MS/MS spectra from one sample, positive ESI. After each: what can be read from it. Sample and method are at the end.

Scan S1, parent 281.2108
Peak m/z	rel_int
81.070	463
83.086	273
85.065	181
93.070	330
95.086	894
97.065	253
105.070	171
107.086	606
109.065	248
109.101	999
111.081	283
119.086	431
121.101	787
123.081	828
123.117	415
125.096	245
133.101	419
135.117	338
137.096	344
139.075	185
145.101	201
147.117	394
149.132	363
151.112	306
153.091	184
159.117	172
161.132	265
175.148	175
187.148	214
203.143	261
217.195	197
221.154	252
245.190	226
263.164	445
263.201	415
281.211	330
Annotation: Composition C17H29O3+; not identified further. Confidence 0.99. tR 558 s.
Annotated peaks: m/z 81.070 C6H9+; m/z 83.086 C6H11+; m/z 85.065 C5H9O+; m/z 93.070 C7H9+; m/z 95.086 C7H11+; m/z 97.065 C6H9O+; m/z 105.070 C8H9+; m/z 107.086 C8H11+; m/z 109.065 C7H9O+; m/z 109.101 C8H13+; m/z 111.081 C7H11O+; m/z 119.086 C9H11+; m/z 123.117 C9H15+; m/z 125.096 C8H13O+; m/z 133.101 C10H13+; m/z 135.117 C10H15+; m/z 139.075 C8H11O2+; m/z 145.101 C11H13+; m/z 147.117 C11H15+; m/z 149.132 C11H17+; m/z 151.112 C10H15O+; m/z 153.091 C9H13O2+; m/z 161.132 C12H17+; m/z 175.148 C13H19+; m/z 187.148 C14H19+; m/z 203.143 C14H19O+; m/z 217.195 C16H25+; m/z 221.154 C14H21O2+; m/z 245.190 C17H25O+; m/z 263.201 C17H27O2+; m/z 281.211 precursor

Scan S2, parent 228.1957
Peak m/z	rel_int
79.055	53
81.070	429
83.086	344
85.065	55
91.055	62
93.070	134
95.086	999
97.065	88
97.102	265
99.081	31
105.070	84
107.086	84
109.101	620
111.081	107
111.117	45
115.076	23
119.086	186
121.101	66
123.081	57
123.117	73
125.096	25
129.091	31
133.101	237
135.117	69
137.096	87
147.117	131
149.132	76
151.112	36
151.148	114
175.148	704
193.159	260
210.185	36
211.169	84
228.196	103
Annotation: Composition C13H26NO2+; not identified further. Likely class: Fatty Acyls. Confidence 1.00. tR 556 s.
Annotated peaks: m/z 79.055 C6H7+; m/z 81.070 C6H9+; m/z 83.086 C6H11+; m/z 85.065 C5H9O+; m/z 91.055 C7H7+; m/z 93.070 C7H9+; m/z 95.086 C7H11+; m/z 97.065 C6H9O+; m/z 97.102 C7H13+; m/z 105.070 C8H9+; m/z 107.086 C8H11+; m/z 109.101 C8H13+; m/z 111.081 C7H11O+; m/z 111.117 C8H15+; m/z 119.086 C9H11+; m/z 123.117 C9H15+; m/z 133.101 C10H13+; m/z 135.117 C10H15+; m/z 147.117 C11H15+; m/z 149.132 C11H17+; m/z 151.148 C11H19+; m/z 175.148 C13H19+; m/z 193.159 C13H21O+; m/z 211.169 C13H23O2+; m/z 228.196 precursor

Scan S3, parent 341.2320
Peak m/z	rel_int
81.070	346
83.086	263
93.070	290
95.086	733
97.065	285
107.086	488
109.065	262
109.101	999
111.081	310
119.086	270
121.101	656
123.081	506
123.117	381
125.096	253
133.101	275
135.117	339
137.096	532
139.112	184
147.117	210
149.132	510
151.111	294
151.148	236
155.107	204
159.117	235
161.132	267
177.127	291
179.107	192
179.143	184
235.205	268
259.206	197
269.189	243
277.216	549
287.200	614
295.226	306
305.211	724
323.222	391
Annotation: Composition C19H33O5+; not identified further. Confidence 0.99. tR 562 s.
Annotated peaks: m/z 81.070 C6H9+; m/z 83.086 C6H11+; m/z 93.070 C7H9+; m/z 95.086 C7H11+; m/z 97.065 C6H9O+; m/z 107.086 C8H11+; m/z 109.065 C7H9O+; m/z 109.101 C8H13+; m/z 111.081 C7H11O+; m/z 119.086 C9H11+; m/z 123.117 C9H15+; m/z 125.096 C8H13O+; m/z 133.101 C10H13+; m/z 135.117 C10H15+; m/z 139.112 C9H15O+; m/z 147.117 C11H15+; m/z 149.132 C11H17+; m/z 151.111 C10H15O+; m/z 151.148 C11H19+; m/z 155.107 C9H15O2+; m/z 159.117 C12H15+; m/z 161.132 C12H17+; m/z 177.127 C12H17O+; m/z 179.107 C11H15O2+; m/z 179.143 C12H19O+; m/z 235.205 C16H27O+; m/z 259.206 C18H27O+; m/z 277.216 C18H29O2+; m/z 287.200 C19H27O2+; m/z 295.226 C18H31O3+; m/z 305.211 C19H29O3+; m/z 323.222 C19H31O4+

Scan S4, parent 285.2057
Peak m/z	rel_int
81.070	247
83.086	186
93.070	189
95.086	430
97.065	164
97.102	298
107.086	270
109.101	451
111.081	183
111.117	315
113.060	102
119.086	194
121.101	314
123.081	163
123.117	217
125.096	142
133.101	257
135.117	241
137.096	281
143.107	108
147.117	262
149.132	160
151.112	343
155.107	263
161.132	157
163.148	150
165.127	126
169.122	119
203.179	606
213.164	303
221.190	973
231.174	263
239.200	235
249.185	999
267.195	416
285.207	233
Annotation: Composition C16H29O4+; not identified further. Confidence 0.99. tR 562 s.
Annotated peaks: m/z 81.070 C6H9+; m/z 83.086 C6H11+; m/z 93.070 C7H9+; m/z 95.086 C7H11+; m/z 97.065 C6H9O+; m/z 97.102 C7H13+; m/z 107.086 C8H11+; m/z 109.101 C8H13+; m/z 111.081 C7H11O+; m/z 111.117 C8H15+; m/z 113.060 C6H9O2+; m/z 119.086 C9H11+; m/z 123.117 C9H15+; m/z 125.096 C8H13O+; m/z 133.101 C10H13+; m/z 135.117 C10H15+; m/z 143.107 C8H15O2+; m/z 147.117 C11H15+; m/z 149.132 C11H17+; m/z 151.112 C10H15O+; m/z 155.107 C9H15O2+; m/z 163.148 C12H19+; m/z 165.127 C11H17O+; m/z 169.122 C10H17O2+; m/z 203.179 C15H23+; m/z 213.164 C16H21+; m/z 221.190 C15H25O+; m/z 231.174 C16H23O+; m/z 239.200 C15H27O2+; m/z 249.185 C16H25O2+; m/z 267.195 C16H27O3+; m/z 285.207 precursor

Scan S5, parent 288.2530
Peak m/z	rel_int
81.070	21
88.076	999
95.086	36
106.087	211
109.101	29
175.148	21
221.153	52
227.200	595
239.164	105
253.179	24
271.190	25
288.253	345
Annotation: Ion C16H34NO3+, likely [M+H]+ of C16H33NO3; structure open. Confidence 1.00. tR 558 s.
Annotated peaks: m/z 88.076 C4H10NO+; m/z 106.087 C4H12NO2+; m/z 227.200 C14H27O2+; m/z 288.253 precursor

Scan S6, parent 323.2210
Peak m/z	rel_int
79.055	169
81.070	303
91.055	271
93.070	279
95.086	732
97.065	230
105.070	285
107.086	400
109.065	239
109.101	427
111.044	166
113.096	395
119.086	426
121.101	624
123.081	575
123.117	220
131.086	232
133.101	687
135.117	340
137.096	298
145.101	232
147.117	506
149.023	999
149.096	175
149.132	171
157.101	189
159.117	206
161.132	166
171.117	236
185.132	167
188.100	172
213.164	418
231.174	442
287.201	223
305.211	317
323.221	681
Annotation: Composition C19H31O4+; not identified further. Confidence 1.00. tR 565 s.
Annotated peaks: m/z 79.055 C6H7+; m/z 81.070 C6H9+; m/z 91.055 C7H7+; m/z 93.070 C7H9+; m/z 95.086 C7H11+; m/z 97.065 C6H9O+; m/z 105.070 C8H9+; m/z 107.086 C8H11+; m/z 109.065 C7H9O+; m/z 109.101 C8H13+; m/z 111.044 C6H7O2+; m/z 113.096 C7H13O+; m/z 119.086 C9H11+; m/z 123.117 C9H15+; m/z 131.086 C10H11+; m/z 133.101 C10H13+; m/z 135.117 C10H15+; m/z 145.101 C11H13+; m/z 147.117 C11H15+; m/z 149.023 C8H5O3+; m/z 149.096 C10H13O+; m/z 149.132 C11H17+; m/z 157.101 C12H13+; m/z 159.117 C12H15+; m/z 161.132 C12H17+; m/z 171.117 C13H15+; m/z 213.164 C16H21+; m/z 231.174 C16H23O+; m/z 287.201 C19H27O2+; m/z 305.211 C19H29O3+; m/z 323.221 precursor

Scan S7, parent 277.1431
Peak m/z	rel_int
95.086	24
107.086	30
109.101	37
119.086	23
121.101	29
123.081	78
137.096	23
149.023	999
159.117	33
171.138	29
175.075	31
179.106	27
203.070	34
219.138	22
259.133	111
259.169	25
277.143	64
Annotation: Composition C16H21O4+; not identified further. Confidence 0.99. tR 550 s.
Annotated peaks: m/z 149.023 C8H5O3+; m/z 259.133 C16H19O3+; m/z 277.143 precursor

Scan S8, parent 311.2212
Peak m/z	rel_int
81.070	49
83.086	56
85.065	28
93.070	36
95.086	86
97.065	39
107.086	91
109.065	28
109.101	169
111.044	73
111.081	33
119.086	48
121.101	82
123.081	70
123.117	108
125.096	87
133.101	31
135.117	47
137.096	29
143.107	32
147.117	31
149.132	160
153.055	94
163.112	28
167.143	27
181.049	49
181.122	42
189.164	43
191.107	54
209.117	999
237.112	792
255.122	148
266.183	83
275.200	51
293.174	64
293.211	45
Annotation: Composition C18H31O4+; not identified further. Confidence 0.99. tR 564 s.
Annotated peaks: m/z 81.070 C6H9+; m/z 83.086 C6H11+; m/z 95.086 C7H11+; m/z 107.086 C8H11+; m/z 109.101 C8H13+; m/z 111.044 C6H7O2+; m/z 119.086 C9H11+; m/z 123.117 C9H15+; m/z 125.096 C8H13O+; m/z 135.117 C10H15+; m/z 149.132 C11H17+; m/z 153.055 C8H9O3+; m/z 181.122 C11H17O2+; m/z 189.164 C14H21+; m/z 209.117 C12H17O3+; m/z 275.200 C18H27O2+; m/z 293.211 C18H29O3+

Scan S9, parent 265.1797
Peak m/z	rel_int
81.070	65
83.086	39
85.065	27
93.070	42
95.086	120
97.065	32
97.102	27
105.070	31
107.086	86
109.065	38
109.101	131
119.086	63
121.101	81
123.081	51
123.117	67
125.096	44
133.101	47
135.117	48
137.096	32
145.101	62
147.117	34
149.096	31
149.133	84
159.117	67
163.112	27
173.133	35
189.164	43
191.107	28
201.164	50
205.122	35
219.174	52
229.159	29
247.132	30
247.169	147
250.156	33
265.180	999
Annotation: Composition C16H25O3+; not identified further. Confidence 0.99. tR 562 s.
Annotated peaks: m/z 81.070 C6H9+; m/z 83.086 C6H11+; m/z 85.065 C5H9O+; m/z 93.070 C7H9+; m/z 95.086 C7H11+; m/z 97.065 C6H9O+; m/z 97.102 C7H13+; m/z 105.070 C8H9+; m/z 107.086 C8H11+; m/z 109.065 C7H9O+; m/z 109.101 C8H13+; m/z 119.086 C9H11+; m/z 123.117 C9H15+; m/z 125.096 C8H13O+; m/z 133.101 C10H13+; m/z 135.117 C10H15+; m/z 145.101 C11H13+; m/z 147.117 C11H15+; m/z 149.096 C10H13O+; m/z 149.133 C11H17+; m/z 159.117 C12H15+; m/z 163.112 C11H15O+; m/z 173.133 C13H17+; m/z 189.164 C14H21+; m/z 191.107 C12H15O2+; m/z 201.164 C15H21+; m/z 205.122 C13H17O2+; m/z 219.174 C15H23O+; m/z 229.159 C16H21O+; m/z 247.169 C16H23O2+; m/z 250.156 C15H22O3+•; m/z 265.180 precursor

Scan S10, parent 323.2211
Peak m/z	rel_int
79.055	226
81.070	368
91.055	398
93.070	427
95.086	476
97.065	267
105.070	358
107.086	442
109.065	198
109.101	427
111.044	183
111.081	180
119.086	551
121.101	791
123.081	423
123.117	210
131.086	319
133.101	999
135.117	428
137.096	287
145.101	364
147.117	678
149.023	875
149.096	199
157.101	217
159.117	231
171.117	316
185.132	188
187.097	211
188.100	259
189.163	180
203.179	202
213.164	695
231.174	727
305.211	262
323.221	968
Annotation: Composition C19H31O4+; not identified further. Confidence 1.00. tR 559 s.
Annotated peaks: m/z 79.055 C6H7+; m/z 81.070 C6H9+; m/z 91.055 C7H7+; m/z 93.070 C7H9+; m/z 95.086 C7H11+; m/z 97.065 C6H9O+; m/z 105.070 C8H9+; m/z 107.086 C8H11+; m/z 109.065 C7H9O+; m/z 109.101 C8H13+; m/z 111.044 C6H7O2+; m/z 111.081 C7H11O+; m/z 119.086 C9H11+; m/z 123.117 C9H15+; m/z 131.086 C10H11+; m/z 133.101 C10H13+; m/z 135.117 C10H15+; m/z 145.101 C11H13+; m/z 147.117 C11H15+; m/z 149.023 C8H5O3+; m/z 149.096 C10H13O+; m/z 157.101 C12H13+; m/z 159.117 C12H15+; m/z 171.117 C13H15+; m/z 187.097 C9H15O4+; m/z 189.163 C14H21+; m/z 203.179 C15H23+; m/z 213.164 C16H21+; m/z 231.174 C16H23O+; m/z 305.211 C19H29O3+; m/z 323.221 precursor

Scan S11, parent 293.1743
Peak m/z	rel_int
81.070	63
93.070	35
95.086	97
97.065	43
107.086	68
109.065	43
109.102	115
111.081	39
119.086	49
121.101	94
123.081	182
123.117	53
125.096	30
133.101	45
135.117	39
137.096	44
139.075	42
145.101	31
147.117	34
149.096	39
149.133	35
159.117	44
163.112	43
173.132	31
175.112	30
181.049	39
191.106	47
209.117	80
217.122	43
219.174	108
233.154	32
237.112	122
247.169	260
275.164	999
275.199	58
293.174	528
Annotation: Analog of Valerenic acid (CC(=CC1CCC(C)C2CCC(C)=C12)C(=O)O); mass difference +58.0055, +C2H2O2. Likely C17H24O4, observed as [M+H]+. The scaffold is a hypothesis. tR 554 s.
Annotated peaks: m/z 81.070 C6H9+; m/z 93.070 C7H9+; m/z 95.086 C7H11+; m/z 97.065 C6H9O+; m/z 107.086 C8H11+; m/z 109.065 C7H9O+; m/z 109.102 C8H13+; m/z 111.081 C7H11O+; m/z 119.086 C9H11+; m/z 123.117 C9H15+; m/z 133.101 C10H13+; m/z 135.117 C10H15+; m/z 139.075 C8H11O2+; m/z 145.101 C11H13+; m/z 147.117 C11H15+; m/z 149.133 C11H17+; m/z 159.117 C12H15+; m/z 175.112 C12H15O+; m/z 191.106 C12H15O2+; m/z 217.122 C14H17O2+; m/z 237.112 C13H17O4+; m/z 247.169 C16H23O2+; m/z 275.164 C17H23O3+; m/z 293.174 precursor

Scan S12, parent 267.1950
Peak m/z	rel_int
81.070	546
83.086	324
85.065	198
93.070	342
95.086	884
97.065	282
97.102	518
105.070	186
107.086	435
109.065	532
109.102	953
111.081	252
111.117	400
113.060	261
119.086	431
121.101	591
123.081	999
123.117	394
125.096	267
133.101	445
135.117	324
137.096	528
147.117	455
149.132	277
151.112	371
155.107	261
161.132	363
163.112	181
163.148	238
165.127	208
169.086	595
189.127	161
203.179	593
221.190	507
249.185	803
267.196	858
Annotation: Composition C16H27O3+; not identified further. Confidence 0.97. tR 552 s.
Annotated peaks: m/z 81.070 C6H9+; m/z 83.086 C6H11+; m/z 85.065 C5H9O+; m/z 93.070 C7H9+; m/z 95.086 C7H11+; m/z 97.065 C6H9O+; m/z 97.102 C7H13+; m/z 105.070 C8H9+; m/z 107.086 C8H11+; m/z 109.065 C7H9O+; m/z 109.102 C8H13+; m/z 111.081 C7H11O+; m/z 111.117 C8H15+; m/z 113.060 C6H9O2+; m/z 119.086 C9H11+; m/z 123.117 C9H15+; m/z 125.096 C8H13O+; m/z 133.101 C10H13+; m/z 135.117 C10H15+; m/z 147.117 C11H15+; m/z 149.132 C11H17+; m/z 151.112 C10H15O+; m/z 155.107 C9H15O2+; m/z 161.132 C12H17+; m/z 163.112 C11H15O+; m/z 163.148 C12H19+; m/z 165.127 C11H17O+; m/z 169.086 C9H13O3+; m/z 189.127 C13H17O+; m/z 203.179 C15H23+; m/z 221.190 C15H25O+; m/z 249.185 C16H25O2+; m/z 267.196 precursor

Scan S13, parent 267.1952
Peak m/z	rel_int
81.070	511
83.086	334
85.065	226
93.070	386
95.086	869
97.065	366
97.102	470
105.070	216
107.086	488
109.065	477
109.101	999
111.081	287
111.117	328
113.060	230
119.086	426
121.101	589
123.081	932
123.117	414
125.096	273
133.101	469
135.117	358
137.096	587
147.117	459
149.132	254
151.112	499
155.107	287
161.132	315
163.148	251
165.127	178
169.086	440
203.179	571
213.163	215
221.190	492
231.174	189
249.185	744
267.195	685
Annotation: Composition C16H27O3+; not identified further. Confidence 0.97. tR 558 s.
Annotated peaks: m/z 81.070 C6H9+; m/z 83.086 C6H11+; m/z 85.065 C5H9O+; m/z 93.070 C7H9+; m/z 95.086 C7H11+; m/z 97.065 C6H9O+; m/z 97.102 C7H13+; m/z 105.070 C8H9+; m/z 107.086 C8H11+; m/z 109.065 C7H9O+; m/z 109.101 C8H13+; m/z 111.081 C7H11O+; m/z 111.117 C8H15+; m/z 113.060 C6H9O2+; m/z 119.086 C9H11+; m/z 123.117 C9H15+; m/z 125.096 C8H13O+; m/z 133.101 C10H13+; m/z 135.117 C10H15+; m/z 147.117 C11H15+; m/z 149.132 C11H17+; m/z 151.112 C10H15O+; m/z 155.107 C9H15O2+; m/z 161.132 C12H17+; m/z 163.148 C12H19+; m/z 165.127 C11H17O+; m/z 169.086 C9H13O3+; m/z 203.179 C15H23+; m/z 213.163 C16H21+; m/z 221.190 C15H25O+; m/z 231.174 C16H23O+; m/z 249.185 C16H25O2+; m/z 267.195 precursor

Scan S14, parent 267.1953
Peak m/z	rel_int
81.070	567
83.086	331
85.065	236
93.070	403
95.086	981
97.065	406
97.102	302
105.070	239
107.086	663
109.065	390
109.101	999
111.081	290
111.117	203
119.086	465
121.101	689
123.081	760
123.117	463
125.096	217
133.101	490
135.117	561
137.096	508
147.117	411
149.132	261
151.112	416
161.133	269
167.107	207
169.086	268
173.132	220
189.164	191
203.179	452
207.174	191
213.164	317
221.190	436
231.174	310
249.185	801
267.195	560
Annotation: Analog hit: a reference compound | CC1=C(CCC(C)CC(=O)O)C2(C)CCCC(C)(C)C2C(=O)C1 | [M+H]+ | delta -54.0470 | -C4H6. Ion C16H27O3+, neutral C16H26O3. The link is tentative. tR 566 s.
Annotated peaks: m/z 81.070 C6H9+; m/z 83.086 C6H11+; m/z 85.065 C5H9O+; m/z 93.070 C7H9+; m/z 95.086 C7H11+; m/z 97.065 C6H9O+; m/z 105.070 C8H9+; m/z 107.086 C8H11+; m/z 109.065 C7H9O+; m/z 109.101 C8H13+; m/z 111.081 C7H11O+; m/z 111.117 C8H15+; m/z 119.086 C9H11+; m/z 123.117 C9H15+; m/z 125.096 C8H13O+; m/z 133.101 C10H13+; m/z 135.117 C10H15+; m/z 147.117 C11H15+; m/z 149.132 C11H17+; m/z 151.112 C10H15O+; m/z 161.133 C12H17+; m/z 167.107 C10H15O2+; m/z 173.132 C13H17+; m/z 203.179 C15H23+; m/z 221.190 C15H25O+; m/z 231.174 C16H23O+; m/z 249.185 C16H25O2+; m/z 267.195 precursor

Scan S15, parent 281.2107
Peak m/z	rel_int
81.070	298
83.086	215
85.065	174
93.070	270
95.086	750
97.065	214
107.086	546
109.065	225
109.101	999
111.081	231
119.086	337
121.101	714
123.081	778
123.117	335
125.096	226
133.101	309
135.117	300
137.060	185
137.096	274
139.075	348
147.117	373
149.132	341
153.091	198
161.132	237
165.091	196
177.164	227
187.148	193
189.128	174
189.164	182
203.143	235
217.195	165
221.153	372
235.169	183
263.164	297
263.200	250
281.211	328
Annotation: Composition C17H29O3+; not identified further. Confidence 0.99. tR 551 s.
Annotated peaks: m/z 81.070 C6H9+; m/z 83.086 C6H11+; m/z 85.065 C5H9O+; m/z 93.070 C7H9+; m/z 95.086 C7H11+; m/z 97.065 C6H9O+; m/z 107.086 C8H11+; m/z 109.065 C7H9O+; m/z 109.101 C8H13+; m/z 111.081 C7H11O+; m/z 119.086 C9H11+; m/z 123.117 C9H15+; m/z 125.096 C8H13O+; m/z 133.101 C10H13+; m/z 135.117 C10H15+; m/z 137.060 C8H9O2+; m/z 139.075 C8H11O2+; m/z 147.117 C11H15+; m/z 149.132 C11H17+; m/z 153.091 C9H13O2+; m/z 161.132 C12H17+; m/z 165.091 C10H13O2+; m/z 177.164 C13H21+; m/z 187.148 C14H19+; m/z 189.164 C14H21+; m/z 203.143 C14H19O+; m/z 217.195 C16H25+; m/z 221.153 C14H21O2+; m/z 235.169 C15H23O2+; m/z 263.200 C17H27O2+; m/z 281.211 precursor

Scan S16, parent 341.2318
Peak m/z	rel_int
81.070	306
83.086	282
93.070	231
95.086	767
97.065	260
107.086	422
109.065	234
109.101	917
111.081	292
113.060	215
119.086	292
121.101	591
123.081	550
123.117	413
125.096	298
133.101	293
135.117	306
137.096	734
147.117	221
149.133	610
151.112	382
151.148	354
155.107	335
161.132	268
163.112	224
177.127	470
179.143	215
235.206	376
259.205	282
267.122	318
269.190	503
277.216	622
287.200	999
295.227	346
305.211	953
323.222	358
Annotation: Composition C19H33O5+; not identified further. Confidence 0.99. tR 555 s.
Annotated peaks: m/z 81.070 C6H9+; m/z 83.086 C6H11+; m/z 93.070 C7H9+; m/z 95.086 C7H11+; m/z 97.065 C6H9O+; m/z 107.086 C8H11+; m/z 109.065 C7H9O+; m/z 109.101 C8H13+; m/z 111.081 C7H11O+; m/z 113.060 C6H9O2+; m/z 119.086 C9H11+; m/z 123.117 C9H15+; m/z 125.096 C8H13O+; m/z 133.101 C10H13+; m/z 135.117 C10H15+; m/z 147.117 C11H15+; m/z 149.133 C11H17+; m/z 151.112 C10H15O+; m/z 151.148 C11H19+; m/z 155.107 C9H15O2+; m/z 161.132 C12H17+; m/z 163.112 C11H15O+; m/z 177.127 C12H17O+; m/z 179.143 C12H19O+; m/z 235.206 C16H27O+; m/z 259.205 C18H27O+; m/z 269.190 C19H25O+; m/z 277.216 C18H29O2+; m/z 287.200 C19H27O2+; m/z 295.227 C18H31O3+; m/z 305.211 C19H29O3+; m/z 323.222 C19H31O4+

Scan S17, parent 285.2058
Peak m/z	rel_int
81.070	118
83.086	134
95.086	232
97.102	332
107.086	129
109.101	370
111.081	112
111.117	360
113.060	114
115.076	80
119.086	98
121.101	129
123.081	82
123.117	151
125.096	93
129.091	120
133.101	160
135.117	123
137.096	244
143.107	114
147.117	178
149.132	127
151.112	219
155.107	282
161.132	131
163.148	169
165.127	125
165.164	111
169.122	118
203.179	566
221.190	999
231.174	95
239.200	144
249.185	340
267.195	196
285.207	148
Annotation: Composition C16H29O4+; not identified further. Confidence 0.99. tR 555 s.
Annotated peaks: m/z 81.070 C6H9+; m/z 83.086 C6H11+; m/z 95.086 C7H11+; m/z 97.102 C7H13+; m/z 107.086 C8H11+; m/z 109.101 C8H13+; m/z 111.081 C7H11O+; m/z 111.117 C8H15+; m/z 113.060 C6H9O2+; m/z 115.076 C6H11O2+; m/z 119.086 C9H11+; m/z 123.117 C9H15+; m/z 125.096 C8H13O+; m/z 129.091 C7H13O2+; m/z 133.101 C10H13+; m/z 135.117 C10H15+; m/z 143.107 C8H15O2+; m/z 147.117 C11H15+; m/z 149.132 C11H17+; m/z 151.112 C10H15O+; m/z 155.107 C9H15O2+; m/z 163.148 C12H19+; m/z 165.127 C11H17O+; m/z 165.164 C12H21+; m/z 169.122 C10H17O2+; m/z 203.179 C15H23+; m/z 221.190 C15H25O+; m/z 231.174 C16H23O+; m/z 239.200 C15H27O2+; m/z 249.185 C16H25O2+; m/z 267.195 C16H27O3+; m/z 285.207 precursor

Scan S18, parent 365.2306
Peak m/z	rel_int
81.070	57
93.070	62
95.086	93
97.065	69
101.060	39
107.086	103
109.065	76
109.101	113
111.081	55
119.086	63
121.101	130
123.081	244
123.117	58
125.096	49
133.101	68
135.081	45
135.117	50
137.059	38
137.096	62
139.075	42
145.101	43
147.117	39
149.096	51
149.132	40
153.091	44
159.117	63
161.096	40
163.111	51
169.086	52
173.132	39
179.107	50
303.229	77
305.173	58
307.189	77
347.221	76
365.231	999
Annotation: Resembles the [M+H]+ spectrum of Nootkatone (C=C(C)C1CCC2=CC(=O)CC(C)C2(C)C1, m/z 219.1743); the precursor differs by +C6H10O4. Ion C21H33O5+, neutral C21H32O5. The scaffold is a hypothesis. tR 557 s.
Annotated peaks: m/z 81.070 C6H9+; m/z 93.070 C7H9+; m/z 95.086 C7H11+; m/z 97.065 C6H9O+; m/z 107.086 C8H11+; m/z 109.065 C7H9O+; m/z 109.101 C8H13+; m/z 111.081 C7H11O+; m/z 119.086 C9H11+; m/z 123.117 C9H15+; m/z 125.096 C8H13O+; m/z 133.101 C10H13+; m/z 135.081 C9H11O+; m/z 135.117 C10H15+; m/z 145.101 C11H13+; m/z 147.117 C11H15+; m/z 149.096 C10H13O+; m/z 149.132 C11H17+; m/z 159.117 C12H15+; m/z 163.111 C11H15O+; m/z 173.132 C13H17+; m/z 365.231 precursor

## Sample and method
Source given for the study: environmental samples
Acquired on: Q Exactive
Preparation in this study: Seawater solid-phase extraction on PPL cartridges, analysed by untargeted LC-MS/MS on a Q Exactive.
Extract: PPL solid-phase extraction
Material: coastal sea water DOM
Title: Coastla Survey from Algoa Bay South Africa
